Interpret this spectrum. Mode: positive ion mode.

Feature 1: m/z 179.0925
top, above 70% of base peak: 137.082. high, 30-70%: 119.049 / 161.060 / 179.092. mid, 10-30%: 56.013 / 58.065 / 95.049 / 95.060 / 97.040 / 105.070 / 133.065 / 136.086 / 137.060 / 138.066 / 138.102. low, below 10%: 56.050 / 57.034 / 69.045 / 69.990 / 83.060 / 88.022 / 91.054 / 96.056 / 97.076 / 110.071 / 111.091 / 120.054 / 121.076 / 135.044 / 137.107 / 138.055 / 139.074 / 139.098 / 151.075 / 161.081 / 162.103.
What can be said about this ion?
Composition C8H11N4O+; not identified further. Estimated probability 0.93. Retention 11.5 min.
Peak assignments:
179.092 precursor
138.066 C6H8N3O+ (loss of C2H3N)
137.082 C6H9N4+ (loss of C2H2O)
136.086 C7H10N3+ (loss of HNCO)
121.076 C7H9N2+ (loss of CH2N2O)
111.091 C6H11N2+ (loss of C2N2O)
110.071 C5H8N3+ (loss of C3H3NO)
97.076 C5H9N2+ (loss of C3H2N2O)
97.040 C4H5N2O+ (loss of C4H6N2)
96.056 C4H6N3+ (loss of C4H5NO)
95.060 C5H7N2+ (loss of C3H4N2O)
95.049 C6H7O+ (loss of C2H4N4)
83.060 C4H7N2+ (loss of C4H4N2O)
58.065 C3H8N+
57.034 C3H5O+
56.050 C3H6N+
56.013 C2H2NO+

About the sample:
Organism: Alternaria
Mass spectrometer: Q Exactive
Time: 3 weeks
Extract: ethyl acetate
Material: fungal culture extract
Method: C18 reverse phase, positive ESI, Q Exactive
Title: Chemical and Genetic Fungal Diversity
